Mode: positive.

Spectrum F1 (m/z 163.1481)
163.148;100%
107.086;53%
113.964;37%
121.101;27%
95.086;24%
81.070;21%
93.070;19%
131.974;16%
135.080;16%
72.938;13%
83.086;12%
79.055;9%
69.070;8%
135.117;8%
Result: Ion formula C12H19+; adduct and structure open. (p = 0.99). Retention 5.3 min.
Assigned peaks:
- 69.070 C5H9+ loss of C7H10
- 79.055 C6H7+ loss of C6H12
- 81.070 C6H9+ loss of C6H10
- 83.086 C6H11+ loss of C6H8
- 93.070 C7H9+ loss of C5H10
- 95.086 C7H11+ loss of C5H8
- 107.086 C8H11+ loss of C4H8
- 121.101 C9H13+ loss of C3H6
- 135.117 C10H15+ loss of C2H4
- 163.148 precursor

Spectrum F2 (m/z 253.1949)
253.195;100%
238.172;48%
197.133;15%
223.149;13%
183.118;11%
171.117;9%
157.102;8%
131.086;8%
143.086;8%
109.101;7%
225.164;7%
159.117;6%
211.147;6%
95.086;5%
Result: Ion formula C19H25+; adduct and structure open. Possibly formed in the source. (p = 0.99). Retention 5.3 min.
Assigned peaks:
- 95.086 C7H11+
- 109.101 C8H13+
- 131.086 C10H11+
- 143.086 C11H11+
- 157.102 C12H13+ loss of C7H12
- 159.117 C12H15+ loss of C7H10
- 171.117 C13H15+ loss of C6H10
- 197.133 C15H17+ loss of C4H8
- 211.147 C16H19+ loss of C3H6
- 223.149 C17H19+ loss of C2H6
- 225.164 C17H21+ loss of C2H4
- 238.172 C18H22+•
- 253.195 precursor

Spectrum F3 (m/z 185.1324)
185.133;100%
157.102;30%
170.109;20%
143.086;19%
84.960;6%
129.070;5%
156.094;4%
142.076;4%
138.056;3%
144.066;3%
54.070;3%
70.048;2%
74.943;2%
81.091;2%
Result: Ion formula C14H17+; adduct and structure open. (p = 1.00). Retention 5.3 min.
Candidates, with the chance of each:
- 0.30 Chamazulene, CCc1ccc(C)c2ccc(C)c-2c1 as [M+H]+
- 0.04 CC1=CC2=C(C)C3(CC3)C(C)C(O)C2=C1 as [M+H-H2O]+
- 0.66 none of these
Assigned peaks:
- 129.070 C10H9+ loss of C4H8
- 143.086 C11H11+ loss of C3H6
- 156.094 C12H12+•
- 157.102 C12H13+ loss of C2H4
- 170.109 C13H14+•
- 185.133 precursor

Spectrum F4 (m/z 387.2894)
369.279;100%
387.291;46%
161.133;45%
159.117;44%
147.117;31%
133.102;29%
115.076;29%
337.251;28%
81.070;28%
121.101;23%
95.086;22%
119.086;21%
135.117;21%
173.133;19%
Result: Ion formula C25H39O3+; adduct and structure open. Class: Steroids and steroid derivatives. (p = 1.00). Retention 5.3 min.
Assigned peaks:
- 81.070 C6H9+
- 95.086 C7H11+
- 115.076 C6H11O2+
- 119.086 C9H11+
- 121.101 C9H13+
- 133.102 C10H13+
- 135.117 C10H15+
- 147.117 C11H15+
- 159.117 C12H15+
- 161.133 C12H17+
- 173.133 C13H17+
- 337.251 C24H33O+ loss of CH6O2
- 369.279 C25H37O2+ loss of H2O
- 387.291 precursor

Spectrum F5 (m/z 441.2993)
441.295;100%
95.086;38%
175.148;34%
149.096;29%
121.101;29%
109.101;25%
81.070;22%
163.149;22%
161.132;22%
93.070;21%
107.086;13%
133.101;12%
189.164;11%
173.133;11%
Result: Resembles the [M+H]+ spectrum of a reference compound (COC(=O)C1(C)CCC2(C)CCC3(C)C(=C2C1)CC(=O)C1C2(C)CCC(=O)C(C)(C)C2CCC13C, m/z 483.3469); the precursor differs by -C3H6. Formula C28H40O4, [M+H]+. The formula is firmer than the structure. Retention 5.3 min.
Assigned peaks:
- 81.070 C6H9+
- 93.070 C7H9+
- 95.086 C7H11+
- 107.086 C8H11+
- 109.101 C8H13+
- 121.101 C9H13+
- 133.101 C10H13+
- 149.096 C10H13O+
- 161.132 C12H17+
- 163.149 C12H19+
- 173.133 C13H17+
- 175.148 C13H19+
- 189.164 C14H21+
- 441.295 precursor

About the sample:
Sample origin: Mus musculus
MS platform: Q Exactive
Study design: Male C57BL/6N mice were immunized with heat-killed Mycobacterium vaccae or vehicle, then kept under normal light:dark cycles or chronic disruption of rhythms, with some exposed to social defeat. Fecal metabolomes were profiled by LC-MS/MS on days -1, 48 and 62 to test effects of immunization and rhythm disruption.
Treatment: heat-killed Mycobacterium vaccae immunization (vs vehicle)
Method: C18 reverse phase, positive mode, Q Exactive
Material: feces
Setting: normal light:dark cycle
Strain: C57BL/6N
Time: day -1
Social defeat: SD
Latitude and longitude as deposited: 40.10 N, 107.25 W
Dataset: ONR Primary - Stool
Keywords: GNPS, stool, sleep, metabolomics
Repository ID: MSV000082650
